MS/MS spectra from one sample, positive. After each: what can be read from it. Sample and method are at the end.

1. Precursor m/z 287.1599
98.0814[7]
98.1002[7]
116.0705[14] (C5H10NO2+)
123.0476[10]
128.0744[7]
128.1108[5]
130.0919[12]
144.1023[100] (C7H14NO2+)
215.0292[6]
229.1504[7]
230.9265[6]
237.1205[5]
240.1195[7]
253.1506[7]
Annotation?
Ion C13H23N2O5+, likely [M+H]+ of C13H22N2O5; structure open. (p = 0.93). Eluted at 74 s.

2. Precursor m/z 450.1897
99.0577[51]
130.0505[69] (C5H8NO3+)
131.0469[22]
145.0623[100] (C5H9N2O3+)
153.0660[30] (C7H9N2O2+)
177.0322[84]
178.0206[22] (C8H6N2OS+•)
181.0615[25] (C8H9N2O3+)
195.0450[40]
199.0712[66] (C8H11N2O4+)
231.0421[15] (C11H7N2O4+)
256.0927[15]
274.1033[16] (C10H16N3O6+)
393.2132[16]
What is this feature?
Ion C18H32N3O8S+, likely [M+H]+ of C18H31N3O8S; structure open. Class: Carboxylic acids and derivatives. (p = 0.98). Eluted at 167 s.

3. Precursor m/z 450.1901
99.0577[37]
130.0512[82] (C5H8NO3+)
145.0618[98] (C5H9N2O3+)
153.0671[30] (C7H9N2O2+)
177.0324[100]
178.0162[22]
181.0603[28] (C8H9N2O3+)
195.0436[32]
199.0704[78]
211.0719[15] (C9H11N2O4+)
256.0900[12]
288.0642[11] (C10H14N3O5S+)
306.0732[13]
393.2067[28]
What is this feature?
Ion C18H32N3O8S+, likely [M+H]+ of C18H31N3O8S; structure open. Class: Carboxylic acids and derivatives. (p = 0.98). Eluted at 169 s.

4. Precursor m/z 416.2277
99.0462[3]
102.0951[3]
115.0402[3]
123.1173[11] (C9H15+)
145.0498[6] (C6H9O4+)
159.0651[26] (C7H11O4+)
160.0679[2]
176.0920[3]
202.1080[23] (C9H16NO4+)
216.1231[100] (C10H18NO4+)
217.1254[8]
218.1310[2]
242.1395[3]
416.2253[9] (precursor)
What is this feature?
Ion C20H34NO8+, likely [M+H]+ of C20H33NO8; structure open. (p = 0.98). Eluted at 169 s.
Possible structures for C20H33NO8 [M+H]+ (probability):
17% COC(=O)CCC(=O)OCCN1C(C)(C)CC(OC(=O)CCC(=O)O)CC1(C)C (in silico)
83% not listed

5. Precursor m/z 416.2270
99.0445[3]
102.0924[8] (C5H12NO+)
115.0397[7] (C5H7O3+)
123.1183[15] (C9H15+)
145.0499[9] (C6H9O4+)
159.0660[29] (C7H11O4+)
176.0905[3]
202.1077[27] (C9H16NO4+)
203.1104[3]
216.1233[100] (C10H18NO4+)
217.1260[12]
218.1317[2]
242.1409[7] (C12H20NO4+)
416.2281[8] (precursor)
Best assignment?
Ion C20H34NO8+, likely [M+H]+ of C20H33NO8; structure open. (p = 0.98). Eluted at 170 s.
Possible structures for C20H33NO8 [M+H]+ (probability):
17% COC(=O)CCC(=O)OCCN1C(C)(C)CC(OC(=O)CCC(=O)O)CC1(C)C (in silico)
83% not listed

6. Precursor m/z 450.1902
99.0568[39]
130.0505[84] (C5H8NO3+)
145.0616[100] (C5H9N2O3+)
153.0666[30] (C7H9N2O2+)
160.0056[12]
177.0336[88]
178.0184[22] (C5H8NO4S+)
181.0607[24] (C8H9N2O3+)
195.0433[33]
199.0715[69] (C8H11N2O4+)
231.0433[12]
256.0920[20]
306.0785[11]
393.2059[20]
Identity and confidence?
Ion C18H32N3O8S+, likely [M+H]+ of C18H31N3O8S; structure open. (p = 0.98). Eluted at 170 s.

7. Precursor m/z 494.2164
107.0866[11] (C8H11+)
116.0197[18]
120.0829[10]
133.1014[31] (C10H13+)
144.0124[28] (C5H6NO2S+)
151.1122[41] (C10H15O+)
162.0221[100] (C5H8NO3S+)
163.0240[10]
169.1236[31] (C10H17O2+)
227.1107[30] (C12H19O2S+)
244.1354[11] (C15H18NO2+)
245.1208[48] (C12H21O3S+)
348.1453[16]
419.1867[11] (C18H31N2O7S+ loss of C2H5NO2)
Annotation?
Ion C20H36N3O9S+, likely [M+H]+ of C20H35N3O9S; structure open. (p = 0.92). Eluted at 174 s.
Possible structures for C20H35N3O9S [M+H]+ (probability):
18% NC(CCC(=O)NC(CSC(CCCCCCCO)CC(=O)O)C(=O)NCC(=O)O)C(=O)O (in silico)
82% not listed

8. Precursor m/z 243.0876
118.0685[3]
130.0670[4]
145.0763[11] (C9H9N2+ loss of C3H2N2O2)
157.0625[8]
170.0729[22]
172.0873[85] (C10H10N3+ loss of C2HNO2)
173.0907[11]
198.0661[40] (C11H8N3O+ loss of CH3NO)
199.0669[6]
200.0835[13] (C11H10N3O+ loss of HNCO)
216.0774[100] (C11H10N3O2+ loss of HCN)
217.0828[10]
218.0900[3]
243.0864[55] (precursor)
What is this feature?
lumichrome, C12H10N4O2, [M+H]+, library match (level 2). SMILES Cc1cc2nc3nc(O)nc(O)c3nc2cc1C. Eluted at 200 s.

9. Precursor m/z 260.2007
117.0021[1]
123.1172[2] (C9H15+)
132.0815[1] (C9H10N+)
134.1002[2]
145.0493[1]
165.0981[1]
200.1603[2]
202.1005[3]
203.0592[1]
216.1237[1]
216.1745[22] (C15H22N+ loss of C2H4O)
217.1744[3]
242.1918[1] (C17H24N+ loss of H2O)
260.2006[100] (precursor)
Identity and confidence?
Ion C17H26NO+, likely [M+H]+ of C17H25NO; structure open. (p = 0.90). Eluted at 219 s.

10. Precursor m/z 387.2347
173.0779[2] (C6H14NaO4+)
187.0589[8] (C6H12NaO5+)
188.0598[1]
311.2158[1]
329.2320[3]
351.2140[2]
369.2235[22] (C18H34NaO6+ loss of H2O)
370.2271[3]
387.2339[100] (precursor)
What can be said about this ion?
Ion C18H36NaO7+, likely [M+Na]+ of C18H36O7; structure open. (p = 0.99). Eluted at 228 s.
Possible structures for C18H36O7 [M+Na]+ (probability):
30% [(2R,3R,4R,5S)-2,3,4,5,6-pentahydroxyhexyl] dodecanoate, CCCCCCCCCCCC(=O)OCC(O)C(O)C(O)C(O)CO
17% CCCCCCCCCCCC(=O)OC(CO)C(O)C(O)C(O)CO
8% CCCCCCCCCCCC(=O)OC(C(O)CO)C(O)C(O)CO
45% not listed

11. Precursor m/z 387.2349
169.1003[1]
173.0808[7] (C8H13O4+)
187.0580[5] (C6H12NaO5+)
188.0671[1]
197.1006[1]
202.1072[2]
313.1536[1]
329.2279[3]
351.2163[1]
369.2240[19] (C18H34NaO6+ loss of H2O)
370.2269[4]
371.2275[1]
385.2027[1]
387.2349[100] (precursor)
Annotation?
Ion C18H36NaO7+, likely [M+Na]+ of C18H36O7; structure open. (p = 0.96). Eluted at 229 s.
Possible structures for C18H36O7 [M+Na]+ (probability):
30% [(2R,3R,4R,5S)-2,3,4,5,6-pentahydroxyhexyl] dodecanoate, CCCCCCCCCCCC(=O)OCC(O)C(O)C(O)C(O)CO
17% CCCCCCCCCCCC(=O)OC(CO)C(O)C(O)C(O)CO
8% CCCCCCCCCCCC(=O)OC(C(O)CO)C(O)C(O)CO
45% not listed

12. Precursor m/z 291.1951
107.0502[16] (C7H7O+)
109.0294[12] (C6H5O2+)
125.0982[9]
133.1021[11] (C10H13+)
149.0952[11]
151.0764[10] (C9H11O2+)
165.0918[21] (C10H13O2+)
175.1124[22] (C12H15O+)
177.1261[12]
179.1075[10] (C11H15O2+)
193.1226[17] (C12H17O2+ loss of C6H10O)
245.1903[100] (C17H25O+ loss of CH2O2)
246.1930[19]
291.1959[25] (precursor)
Which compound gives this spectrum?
The ion is C18H27O3+. (p = 0.99). Eluted at 326 s.

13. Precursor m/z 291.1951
105.0706[8] (C8H9+)
119.0864[9] (C9H11+)
125.0968[18] (C8H13O+)
133.1015[9] (C10H13+)
139.0765[10] (C8H11O2+)
165.0912[9] (C10H13O2+)
175.1124[35] (C12H15O+)
179.1080[8] (C11H15O2+)
203.1055[8]
207.1035[9] (C12H15O3+ loss of C6H12)
221.1189[11] (C13H17O3+ loss of C5H10)
245.1906[100] (C17H25O+ loss of CH2O2)
246.1926[17]
291.1946[18] (precursor)
Which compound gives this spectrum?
The ion is C18H27O3+. (p = 0.99). Eluted at 345 s.

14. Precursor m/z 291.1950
95.0858[13] (C7H11+)
107.0499[13] (C7H7O+)
125.0949[17]
131.0857[13] (C10H11+)
139.0770[14]
147.1176[18] (C11H15+)
149.0950[16]
175.1119[52] (C12H15O+)
179.1037[18]
189.1294[15]
221.1194[15] (C13H17O3+ loss of C5H10)
245.1895[100] (C17H25O+ loss of CH2O2)
246.1930[20]
291.1943[16] (precursor)
Best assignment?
The ion is C18H27O3+. (p = 0.99). Eluted at 346 s.

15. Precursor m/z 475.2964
147.1182[2]
175.0188[1]
251.0466[100] (C12H12O4P+)
252.0506[11]
269.0563[1]
307.1088[87] (C16H20O4P+)
308.1110[13]
325.1166[1]
363.1710[57] (C20H28O4P+)
364.1751[12]
365.1884[1]
419.2295[4]
Best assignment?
Ion C28H44O4P+, likely [M+H]+ of C28H43O4P; structure open. (p = 0.90). Eluted at 417 s.
Possible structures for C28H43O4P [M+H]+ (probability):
30% bis(2,4-ditert-butylphenyl) hydrogen phosphate, CC(C)(C)c1ccc(OP(=O)(O)Oc2ccc(C(C)(C)C)cc2C(C)(C)C)c(C(C)(C)C)c1
7% bis(2,6-ditert-butylphenyl) hydrogen phosphate, CC(C)(C)c1cccc(C(C)(C)C)c1OP(=O)(O)Oc1c(C(C)(C)C)cccc1C(C)(C)C
4% CC(C)(C)CC(C)(C)c1ccc(OP(=O)(O)Oc2ccc(C(C)(C)CC(C)(C)C)cc2)cc1
3% bis(3,5-ditert-butylphenyl) hydrogen phosphate, CC(C)(C)c1cc(OP(=O)(O)Oc2cc(C(C)(C)C)cc(C(C)(C)C)c2)cc(C(C)(C)C)c1
56% not listed

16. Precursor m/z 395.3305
157.1020[78] (C12H13+)
169.1031[38]
171.1167[37] (C13H15+)
183.1162[60]
185.1318[46]
197.1309[39]
199.1502[48] (C15H19+)
211.1468[95]
213.1640[41] (C16H21+)
223.1501[44] (C17H19+)
237.1628[38]
251.1798[100] (C19H23+)
253.1960[58] (C19H25+)
293.2256[39] (C22H29+)
What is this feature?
The ion is C28H43O+. Class: Steroids and steroid derivatives. (p = 1.00). Eluted at 429 s.
Possible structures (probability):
16% Cerevisterol, CC(C)C(C)C=CC(C)C1CCC2C3=CC(O)C4(O)CC(O)CCC4(C)C3CCC21C as [M+H-2H2O]+
14% ergosta-5,7,22,24(28)-tetraen-3beta-ol, C=C(C=CC(C)C1CCC2C3=CC=C4CC(O)CCC4(C)C3CCC21C)C(C)C as [M+H]+
6% 2beta,3beta,12alpha-trihydroxyergosta-7,22-diene, CC(C)C(C)C=CC(C)C1CCC2C3=CCC4CC(O)C(O)CC4(C)C3CC(O)C21C as [M+H-2H2O]+
64% not listed

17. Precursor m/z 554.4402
95.0863[2]
102.0928[10] (C5H12NO+)
115.0380[3]
123.1173[8] (C9H15+)
128.1077[3]
283.2625[41] (C18H35O2+)
284.2680[7]
299.1974[4]
340.3205[100] (C21H42NO2+)
341.3255[27]
342.3305[3]
366.3305[2]
552.6061[6]
554.4398[8] (precursor)
What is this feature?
The ion is C32H60NO6+. (p = 0.96). Eluted at 432 s.

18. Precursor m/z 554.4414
102.0919[24] (C5H12NO+)
103.1003[5]
123.1158[12]
219.1703[5]
273.2015[4]
283.2623[53] (C18H35O2+)
284.2602[6] (C17H34NO2+)
300.2925[5] (C18H38NO2+)
340.3222[100] (C21H42NO2+)
341.3216[26]
342.3270[4]
366.3318[6]
552.6096[8]
554.4408[8] (precursor)
Which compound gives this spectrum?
The ion is C32H60NO6+. (p = 0.96). Eluted at 435 s.

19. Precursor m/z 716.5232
95.0877[4]
109.1029[4]
123.1189[2]
161.1301[2]
239.2359[10]
245.2226[2]
263.2366[8] (C18H31O+)
282.2792[4]
306.2795[9] (C20H36NO+)
313.2767[5] (C19H37O3+)
337.2711[5]
575.5035[100] (C37H67O4+)
576.5067[41]
577.5104[14]
What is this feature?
Lipid: PE 34:2 (C39H74NO8P, [M+H]+). Sum composition; the individual chains are not resolved. Eluted at 480 s.

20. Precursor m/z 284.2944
95.0882[1]
97.1003[1]
98.0988[4]
107.0869[1] (C8H11+)
112.1147[1]
130.1223[1] (C7H16NO+)
154.1565[1]
168.1753[1] (C11H22N+)
210.2220[1] (C14H28N+ loss of C4H10O)
224.2361[1]
238.2537[1] (C16H32N+ loss of C2H6O)
266.2834[16] (C18H36N+ loss of H2O)
267.2837[3]
284.2937[100] (precursor)
Annotation?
Ion C18H38NO+, likely [M+H]+ of C18H37NO; structure open. (p = 0.95). Eluted at 506 s.
Possible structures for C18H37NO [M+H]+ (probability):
32% N-octadecylidenehydroxylamine, CCCCCCCCCCCCCCCCCC=NO
13% N-octadecan-2-ylidenehydroxylamine, CCCCCCCCCCCCCCCCC(C)=NO
55% not listed

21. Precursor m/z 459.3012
95.0513[1]
147.1175[4]
159.0214[3]
235.0518[81] (C12H12O3P+)
236.0548[10]
291.1141[100] (C16H20O3P+)
292.1173[17]
293.1198[2]
309.1255[1]
347.1763[88] (C20H28O3P+)
348.1798[17]
349.1829[2]
403.2382[5]
404.2422[2]
Annotation?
Ion C28H44O3P+, likely [M+H]+ of C28H43O3P; structure open. (p = 0.91). Eluted at 510 s.
Possible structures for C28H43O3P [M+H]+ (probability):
49% bis(2,4-ditert-butylphenyl) hydrogen phosphite, CC(C)(C)c1ccc(OP(O)Oc2ccc(C(C)(C)C)cc2C(C)(C)C)c(C(C)(C)C)c1
3% bis(3,5-ditert-butylphenyl) hydrogen phosphite, CC(C)(C)c1cc(OP(O)Oc2cc(C(C)(C)C)cc(C(C)(C)C)c2)cc(C(C)(C)C)c1
3% bis(3,4-ditert-butylphenyl) hydrogen phosphite, CC(C)(C)c1ccc(OP(O)Oc2ccc(C(C)(C)C)c(C(C)(C)C)c2)cc1C(C)(C)C
45% not listed

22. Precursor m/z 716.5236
95.0874[6]
109.1027[9]
121.1017[5] (C9H13+)
123.1171[5] (C9H15+)
163.1481[4] (C12H19+)
239.2386[11] (C16H31O+)
263.2325[11]
282.2720[4]
306.2781[9] (C20H36NO+)
337.2678[7]
572.4736[5]
575.5011[100]
576.5083[29]
577.5082[10]
Which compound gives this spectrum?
Fragments are those of a phosphatidylethanolamine. Mass fits PE 34:2, C39H74NO8P, as [M+H]+. Eluted at 516 s.

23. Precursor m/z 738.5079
95.0877[9]
121.0997[11]
133.1004[7]
147.1163[7] (C11H15+)
261.2221[9] (C18H29O+)
263.2349[13]
304.2579[5]
306.2791[8] (C20H36NO+)
335.2569[6]
337.2759[5] (C21H37O3+)
368.3584[5]
597.4870[100]
598.4948[36] (C35H69NO4P+)
599.4935[12]
Identity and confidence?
Fragments are those of a phosphatidylethanolamine. Mass fits PE 36:5, C41H72NO8P, as [M+H]+. Eluted at 530 s.

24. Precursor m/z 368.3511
101.0609[3]
280.2999[1]
282.3152[100] (C19H40N+ loss of C4H6O2)
283.3179[21]
284.3250[2]
308.3306[3]
312.3271[4] (C20H42NO+ loss of C3H4O)
324.3284[2]
326.3415[19] (C21H44NO+ loss of C2H2O)
327.3443[5]
368.3537[3] (precursor)
Identity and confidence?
The ion is C23H46NO2+. (p = 0.99). Eluted at 543 s.

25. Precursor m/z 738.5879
147.1173[4] (C11H15+)
247.2448[6]
259.2421[16] (C19H31+)
276.2682[100] (C19H34N+)
277.2724[21]
294.2806[12] (C19H36NO+)
300.2907[14] (C18H38NO2+)
366.3358[6] (C23H44NO2+)
378.3365[6] (C24H44NO2+)
396.3436[8]
558.5219[13]
559.5302[5] (C34H71O5+)
647.4218[8]
648.4260[7]
Which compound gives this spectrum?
The ion is C43H80NO8+. (p = 0.98). Eluted at 555 s.

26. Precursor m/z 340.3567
95.0882[2]
97.1017[2] (C7H13+)
98.0964[2] (C6H12N+)
100.0773[1]
111.1154[1]
126.1316[1]
140.1444[1] (C9H18N+)
182.1924[1]
224.2351[1]
281.0759[1]
322.3460[13] (C22H44N+ loss of H2O)
323.3490[3]
338.3402[2]
340.3560[100] (precursor)
Identity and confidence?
Ion C22H46NO+, likely [M+H]+ of C22H45NO; structure open. (p = 0.91). Eluted at 566 s.
Possible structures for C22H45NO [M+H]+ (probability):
28% 2-[[(Z)-icos-11-enyl]amino]ethanol, CCCCCCCCC=CCCCCCCCCCCNCCO
6% 3-(nonadec-1-enylamino)propan-1-ol, CCCCCCCCCCCCCCCCCC=CNCCCO
3% CCCCCCCCCCCCCCCCC1CCC(O)C(C)N1 (in silico)
63% not listed

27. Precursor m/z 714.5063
95.0829[9]
121.1027[6] (C9H13+)
123.1172[11] (C9H15+)
133.1028[6]
135.1182[11] (C10H15+)
237.2223[15] (C16H29O+)
263.2365[8] (C18H31O+)
265.2485[6]
306.2815[11] (C20H36NO+)
497.2758[6]
573.4847[100]
574.4872[45]
575.4998[16]
661.3693[6]
Which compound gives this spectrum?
Fragments are those of a phosphatidylethanolamine. Mass fits PE 34:3, C39H72NO8P, as [M+H]+. Only the total of carbons and double bonds is known. Eluted at 569 s.

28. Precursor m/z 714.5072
109.1004[11]
111.0821[10]
121.1016[13] (C9H13+)
123.1189[11]
135.1164[14] (C10H15+)
237.2152[17]
263.2355[17]
265.2577[9]
311.2585[9] (C19H35O3+)
461.2089[10]
573.4890[100] (C37H65O4+)
574.4901[65]
575.5023[14] (C37H67O4+)
661.3614[15]
Annotation?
phosphatidylethanolamine; PE 34:3; C39H72NO8P; [M+H]+. Eluted at 571 s.

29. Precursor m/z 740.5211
109.1038[8]
123.1167[8] (C9H15+)
164.0080[12]
175.1465[5]
245.2237[8]
263.2365[21] (C18H31O+)
306.2809[11] (C20H36NO+)
337.2708[14]
338.2758[6]
368.3880[8] (C24H50NO+)
369.3987[11]
599.5012[100]
600.5045[51]
601.5112[10]
Annotation?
Fragments are those of a phosphatidylethanolamine. Mass fits PE 36:4, C41H74NO8P, as [M+H]+. Eluted at 584 s.

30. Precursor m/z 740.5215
95.0857[6] (C7H11+)
107.0871[6]
109.1017[12] (C8H13+)
121.1039[5]
133.1050[4]
164.0107[10] (C4H7NO4P+)
175.1483[5] (C13H19+)
263.2397[18]
306.2755[19]
337.2732[9] (C21H37O3+)
363.1723[5] (C20H28O4P+)
599.5013[100]
600.5021[41]
601.5071[14]
Identity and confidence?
Lipid: PE 36:4 (C41H74NO8P, [M+H]+). Eluted at 585 s.

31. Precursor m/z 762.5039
109.0991[5]
120.9661[40]
164.0087[100] (C2H8NNaO4P+)
165.0131[7]
263.2363[11]
439.2210[10]
599.4999[48]
600.5057[15]
621.4820[90]
622.4935[30] (C35H70NNaO4P+)
623.4906[5]
719.4601[38] (C39H69NaO8P+ loss of C2H5N)
720.4630[10]
762.5059[33] (precursor)
What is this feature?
Ion C41H74NNaO8P+, likely [M+Na]+ of C41H74NO8P; structure open. Class: Glycerophospholipids. (p = 0.93). Eluted at 586 s.

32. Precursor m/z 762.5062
120.9676[44]
164.0076[100] (C6H5NaO4+•)
182.0168[8]
184.0732[12]
263.2356[11] (C16H32NaO+)
439.2188[8]
599.5000[24]
600.5091[15]
601.5242[7] (C39H69O4+)
621.4830[76]
622.4933[20] (C35H70NNaO4P+)
719.4552[17] (C38H67NNaO8P+•)
720.4630[9] (C38H68NNaO8P+ loss of C3H6)
762.5022[33] (precursor)
What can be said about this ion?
The ion is C41H74NNaO8P+. (p = 0.95). Eluted at 587 s.

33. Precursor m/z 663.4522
383.1377[9]
384.1425[3]
439.2017[40]
440.2042[10]
495.2638[100]
496.2683[31]
497.2739[5]
551.3266[52] (C34H48O4P+)
552.3309[21]
553.3371[3]
607.3887[23]
608.3932[13]
609.3965[2]
663.4550[7] (precursor)
What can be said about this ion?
Putatively Tris(2,4-di-tert-butylphenyl)phosphate (C42H63O4P, [M+H]+): CC(C)(C)c1ccc(OP(=O)(Oc2ccc(C(C)(C)C)cc2C(C)(C)C)Oc2ccc(C(C)(C)C)cc2C(C)(C)C)c(C(C)(C)C)c1. Eluted at 613 s.

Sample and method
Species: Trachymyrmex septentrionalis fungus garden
Mass spectrometer: maXis
Sample metadata: method: C18 reversed phase, ESI positive, maXis Q-TOF; extract: dichloromethane:methanol 2:1; material: fungus garden
Data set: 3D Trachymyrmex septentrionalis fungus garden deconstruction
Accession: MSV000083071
